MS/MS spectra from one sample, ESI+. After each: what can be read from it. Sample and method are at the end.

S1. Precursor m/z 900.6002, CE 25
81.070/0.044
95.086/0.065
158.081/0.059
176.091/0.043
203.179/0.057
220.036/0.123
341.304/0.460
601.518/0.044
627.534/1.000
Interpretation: Ion formula C48H87NO12P+; adduct and structure open. Class: Glycerophospholipids. Observed at 10.0 min.
Peaks: 81.070: C6H9+; 95.086: C7H11+; 158.081: C7H12NO3+; 176.091: C7H14NO4+; 203.179: C15H23+; 220.036: C11H8O5+•; 601.518: C39H69O4+; 627.534: C41H71O4+

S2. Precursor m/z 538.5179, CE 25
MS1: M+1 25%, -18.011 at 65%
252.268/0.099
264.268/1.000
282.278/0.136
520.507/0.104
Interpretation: Level 3: Cer 18:1;O2/16:0 | C34H67NO3 | [M+H]+. Observed at 10.1 min.

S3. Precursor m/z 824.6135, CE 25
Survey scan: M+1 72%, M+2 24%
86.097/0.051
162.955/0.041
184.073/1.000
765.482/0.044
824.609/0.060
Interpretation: Ion formula C47H87NO8P+; adduct and structure open. Observed at 10.0 min.
Peaks: 86.097: C5H12N+; 184.073: C5H15NO4P+; 824.609: precursor

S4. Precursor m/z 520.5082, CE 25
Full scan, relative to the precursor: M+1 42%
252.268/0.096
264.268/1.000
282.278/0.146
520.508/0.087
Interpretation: Head-group and chain ions give ceramide: Cer 18:1;O2/16:0, C34H67NO3, [M+H-H2O]+. Observed at 9.9 min.
Peaks: 252.268: C17H34N+; 264.268: C18H34N+; 520.508: precursor

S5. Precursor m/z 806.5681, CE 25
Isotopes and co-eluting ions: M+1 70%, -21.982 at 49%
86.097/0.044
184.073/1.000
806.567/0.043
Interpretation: Lipid PC 38:6 (C46H80NO8P, [M+H]+); chains and positions are not fixed. Observed at 9.9 min.
Peaks: 86.097: C5H12N+; 184.073: C5H15NO4P+; 806.567: precursor

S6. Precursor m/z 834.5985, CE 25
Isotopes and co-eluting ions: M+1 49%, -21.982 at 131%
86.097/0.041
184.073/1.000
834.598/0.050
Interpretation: C48H85NO8P+; most likely C48H84NO8P as [M+H]+. No structure assigned. Observed at 10.1 min.
Peaks: 86.097: C5H12N+; 184.073: C5H15NO4P+; 834.598: precursor

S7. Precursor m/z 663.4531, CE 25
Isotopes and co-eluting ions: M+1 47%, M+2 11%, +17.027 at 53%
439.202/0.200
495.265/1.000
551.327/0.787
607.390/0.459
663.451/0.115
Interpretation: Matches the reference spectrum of Tris(2,4-di-tert-butylphenyl)phosphate. Formula C42H63O4P, ion [M+H]+, structure CC(C)(C)c1ccc(OP(=O)(Oc2ccc(C(C)(C)C)cc2C(C)(C)C)Oc2ccc(C(C)(C)C)cc2C(C)(C)C)c(C(C)(C)C)c1. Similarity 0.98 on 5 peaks. Observed at 10.1 min.
Peaks: 439.202: C26H32O4P+; 495.265: C30H40O4P+; 551.327: C34H48O4P+; 607.390: C38H56O4P+ (C4H8 lost); 663.451: precursor

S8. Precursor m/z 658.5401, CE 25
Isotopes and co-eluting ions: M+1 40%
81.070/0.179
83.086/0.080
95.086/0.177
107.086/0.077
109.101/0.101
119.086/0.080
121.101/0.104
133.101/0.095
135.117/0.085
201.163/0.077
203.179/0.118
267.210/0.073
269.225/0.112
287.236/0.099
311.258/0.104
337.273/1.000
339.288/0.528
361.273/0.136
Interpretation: diacylglycerol; DG 38:6; C41H68O5; [M+NH4]+. Observed at 10.1 min.
Peaks: 81.070: C6H9+; 83.086: C6H11+; 95.086: C7H11+; 107.086: C8H11+; 109.101: C8H13+; 119.086: C9H11+; 121.101: C9H13+; 133.101: C10H13+; 135.117: C10H15+; 201.163: C15H21+; 203.179: C15H23+; 267.210: C20H27+; 311.258: C19H35O3+

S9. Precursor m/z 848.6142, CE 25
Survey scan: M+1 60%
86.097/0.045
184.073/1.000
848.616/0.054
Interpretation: C49H87NO8P+; most likely C49H86NO8P as [M+H]+. No structure assigned. Observed at 10.1 min.
Peaks: 86.097: C5H12N+; 184.073: C5H15NO4P+; 848.616: precursor

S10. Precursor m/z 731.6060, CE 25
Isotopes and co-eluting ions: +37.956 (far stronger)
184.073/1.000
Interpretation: Ion formula C41H84N2O6P+; adduct and structure open. Class: Sphingolipids. Observed at 10.1 min.
Peaks: 184.073: C5H15NO4P+

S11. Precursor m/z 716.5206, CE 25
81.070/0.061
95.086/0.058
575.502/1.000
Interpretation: [M+H]+ of PE 34:2, C39H74NO8P (rule-based lipid annotation). Only the total of carbons and double bonds is known. Observed at 10.0 min.
Peaks: 81.070: C6H9+; 95.086: C7H11+

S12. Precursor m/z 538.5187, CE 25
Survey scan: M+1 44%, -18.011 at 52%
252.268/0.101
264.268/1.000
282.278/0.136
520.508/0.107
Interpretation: [M+H]+ of Cer 18:1;O2/16:0, C34H67NO3 (rule-based lipid annotation). Observed at 10.0 min.
Peaks: 264.268: C18H34N+; 520.508: C34H66NO2+ (H2O lost)

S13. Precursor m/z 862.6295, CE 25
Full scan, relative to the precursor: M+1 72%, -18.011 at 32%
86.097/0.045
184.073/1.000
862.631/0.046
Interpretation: C50H89NO8P+; most likely C50H88NO8P as [M+H]+. No structure assigned. Observed at 9.9 min.
Peaks: 86.097: C5H12N+; 184.073: C5H15NO4P+; 862.631: precursor

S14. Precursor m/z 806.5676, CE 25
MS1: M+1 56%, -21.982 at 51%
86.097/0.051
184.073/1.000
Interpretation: Lipid PC 38:6 (C46H80NO8P, [M+H]+); chains and positions are not fixed. Observed at 10.1 min.
Peaks: 86.097: C5H12N+; 184.073: C5H15NO4P+

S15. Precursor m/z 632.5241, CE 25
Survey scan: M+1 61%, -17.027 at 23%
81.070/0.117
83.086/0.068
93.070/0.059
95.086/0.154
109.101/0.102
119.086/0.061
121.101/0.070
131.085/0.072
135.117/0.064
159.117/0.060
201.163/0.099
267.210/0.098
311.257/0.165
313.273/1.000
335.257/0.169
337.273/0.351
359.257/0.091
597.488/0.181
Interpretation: [M+NH4]+ of DG 36:5, C39H66O5 (rule-based lipid annotation). Observed at 9.9 min.
Peaks: 81.070: C6H9+; 83.086: C6H11+; 93.070: C7H9+; 95.086: C7H11+; 109.101: C8H13+; 119.086: C9H11+; 121.101: C9H13+; 131.085: C10H11+; 135.117: C10H15+; 159.117: C12H15+; 201.163: C15H21+; 311.257: C19H35O3+; 313.273: C19H37O3+; 359.257: C23H35O3+; 597.488: C39H65O4+ (H2O + NH3 lost)

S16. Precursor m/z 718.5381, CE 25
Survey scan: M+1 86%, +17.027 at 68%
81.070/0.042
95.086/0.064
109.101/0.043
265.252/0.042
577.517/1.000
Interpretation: Level 3: PE 34:1 | C39H76NO8P | [M+H]+. Observed at 10.0 min.
Peaks: 81.070: C6H9+; 95.086: C7H11+; 109.101: C8H13+

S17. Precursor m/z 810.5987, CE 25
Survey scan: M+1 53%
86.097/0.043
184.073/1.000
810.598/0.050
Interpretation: C46H85NO8P+; most likely C46H84NO8P as [M+H]+. No structure assigned. Observed at 10.0 min.
Peaks: 86.097: C5H12N+; 184.073: C5H15NO4P+; 810.598: precursor

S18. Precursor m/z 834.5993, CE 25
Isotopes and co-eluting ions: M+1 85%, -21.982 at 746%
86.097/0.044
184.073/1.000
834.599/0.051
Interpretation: C48H85NO8P+; most likely C48H84NO8P as [M+H]+. No structure assigned. Observed at 10.0 min.
Peaks: 86.097: C5H12N+; 184.073: C5H15NO4P+; 834.599: precursor

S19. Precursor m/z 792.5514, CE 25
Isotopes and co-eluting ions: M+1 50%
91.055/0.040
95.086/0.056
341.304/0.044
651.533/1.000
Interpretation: PE 40:6, C45H78NO8P, [M+H]+; phosphatidylethanolamine by its class-specific fragments. Observed at 10.0 min.
Peaks: 91.055: C7H7+; 95.086: C7H11+; 341.304: C21H41O3+

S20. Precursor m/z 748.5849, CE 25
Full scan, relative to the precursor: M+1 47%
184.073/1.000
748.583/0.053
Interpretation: C41H83NO8P+; most likely C41H82NO8P as [M+H]+. No structure assigned. Class: Glycerophospholipids. Observed at 10.0 min.
Peaks: 184.073: C5H15NO4P+; 748.583: precursor

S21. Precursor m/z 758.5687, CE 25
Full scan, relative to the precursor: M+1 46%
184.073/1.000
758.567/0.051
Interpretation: Lipid PC 34:2 (C42H80NO8P, [M+H]+); chains and positions are not fixed. Observed at 9.9 min.
Peaks: 184.073: C5H15NO4P+; 758.567: precursor

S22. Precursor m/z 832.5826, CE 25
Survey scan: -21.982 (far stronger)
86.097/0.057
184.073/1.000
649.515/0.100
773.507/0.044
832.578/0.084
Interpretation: Ion formula C46H84NNaO8P+; adduct and structure open. Another ion of the same compound would help confirm this. Observed at 10.1 min.
Peaks: 86.097: C5H12N+; 832.578: precursor

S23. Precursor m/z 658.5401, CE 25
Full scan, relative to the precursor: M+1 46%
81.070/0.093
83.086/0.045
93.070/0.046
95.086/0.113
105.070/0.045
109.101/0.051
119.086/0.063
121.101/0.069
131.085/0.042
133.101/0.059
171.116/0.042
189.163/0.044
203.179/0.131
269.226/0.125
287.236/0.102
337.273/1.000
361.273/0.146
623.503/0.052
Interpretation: DG 18:2_20:4, C41H68O5, [M+NH4]+; diacylglycerol by its class-specific fragments. Chain lengths come from the fragments; sn-positions and double-bond positions are open. Observed at 10.0 min.
Peaks: 81.070: C6H9+; 83.086: C6H11+; 93.070: C7H9+; 95.086: C7H11+; 105.070: C8H9+; 109.101: C8H13+; 119.086: C9H11+; 121.101: C9H13+; 131.085: C10H11+; 133.101: C10H13+; 171.116: C13H15+; 203.179: C15H23+; 269.226: C20H29+; 623.503: C41H67O4+ (H2O + NH3 lost)

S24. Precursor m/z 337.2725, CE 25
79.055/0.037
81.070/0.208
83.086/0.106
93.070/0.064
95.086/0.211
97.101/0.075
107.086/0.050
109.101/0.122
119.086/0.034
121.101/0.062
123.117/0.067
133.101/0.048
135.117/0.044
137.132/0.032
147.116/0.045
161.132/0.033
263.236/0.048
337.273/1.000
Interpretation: Ion formula C21H37O3+; adduct and structure open. Observed at 10.0 min.
Peaks: 79.055: C6H7+; 81.070: C6H9+; 83.086: C6H11+; 93.070: C7H9+; 95.086: C7H11+; 97.101: C7H13+; 107.086: C8H11+; 109.101: C8H13+; 119.086: C9H11+; 121.101: C9H13+; 123.117: C9H15+; 133.101: C10H13+; 135.117: C10H15+; 137.132: C10H17+; 147.116: C11H15+; 161.132: C12H17+; 337.273: precursor

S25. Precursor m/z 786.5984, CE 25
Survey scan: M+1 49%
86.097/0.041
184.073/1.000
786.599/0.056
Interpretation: Ion formula C44H85NO8P+; adduct and structure open. Observed at 10.1 min.
Peaks: 86.097: C5H12N+; 184.073: C5H15NO4P+; 786.599: precursor

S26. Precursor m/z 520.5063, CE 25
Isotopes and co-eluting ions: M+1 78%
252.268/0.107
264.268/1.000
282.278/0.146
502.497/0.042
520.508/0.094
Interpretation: Head-group and chain ions give ceramide: Cer 18:1;O2/16:0, C34H67NO3, [M+H-H2O]+. Double-bond positions are not determined. Observed at 10.1 min.
Peaks: 252.268: C17H34N+; 264.268: C18H34N+; 502.497: C34H64NO+ (H2O lost); 520.508: precursor

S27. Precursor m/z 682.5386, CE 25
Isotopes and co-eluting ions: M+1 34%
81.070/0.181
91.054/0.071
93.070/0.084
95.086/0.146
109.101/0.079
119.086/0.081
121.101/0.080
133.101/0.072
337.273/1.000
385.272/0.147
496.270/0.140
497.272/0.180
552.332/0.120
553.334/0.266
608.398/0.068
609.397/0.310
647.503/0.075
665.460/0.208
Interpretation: [M+NH4]+ of DG 18:2_22:6, C43H68O5 (rule-based lipid annotation). Observed at 10.1 min.
Peaks: 81.070: C6H9+; 91.054: C7H7+; 93.070: C7H9+; 95.086: C7H11+; 109.101: C8H13+; 119.086: C9H11+; 121.101: C9H13+; 133.101: C10H13+; 647.503: C43H67O4+ (H2O + NH3 lost)

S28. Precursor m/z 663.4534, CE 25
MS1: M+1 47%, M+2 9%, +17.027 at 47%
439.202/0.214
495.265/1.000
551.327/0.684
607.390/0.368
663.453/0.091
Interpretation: [M+H]+ of Tris(2,4-di-tert-butylphenyl)phosphate (C42H63O4P); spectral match. CC(C)(C)c1ccc(OP(=O)(Oc2ccc(C(C)(C)C)cc2C(C)(C)C)Oc2ccc(C(C)(C)C)cc2C(C)(C)C)c(C(C)(C)C)c1. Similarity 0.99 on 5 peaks. Observed at 10.0 min.
Peaks: 439.202: C26H32O4P+; 495.265: C30H40O4P+; 551.327: C34H48O4P+; 607.390: C38H56O4P+ (C4H8 lost); 663.453: precursor

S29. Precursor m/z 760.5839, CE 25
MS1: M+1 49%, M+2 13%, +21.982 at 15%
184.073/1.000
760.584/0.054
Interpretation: C42H83NO8P+; most likely C42H82NO8P as [M+H]+. No structure assigned. Class: Glycerophospholipids. Observed at 10.0 min.
Peaks: 184.073: C5H15NO4P+; 760.584: precursor

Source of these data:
Mass spectrometer: Thermo Q Exactive Plus Orbitrap
Study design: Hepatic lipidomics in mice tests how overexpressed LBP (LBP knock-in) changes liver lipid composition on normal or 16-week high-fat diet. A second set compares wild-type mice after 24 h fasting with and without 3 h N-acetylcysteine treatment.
Method: positive mode, reversed phase C18
Run type: pooled QC
This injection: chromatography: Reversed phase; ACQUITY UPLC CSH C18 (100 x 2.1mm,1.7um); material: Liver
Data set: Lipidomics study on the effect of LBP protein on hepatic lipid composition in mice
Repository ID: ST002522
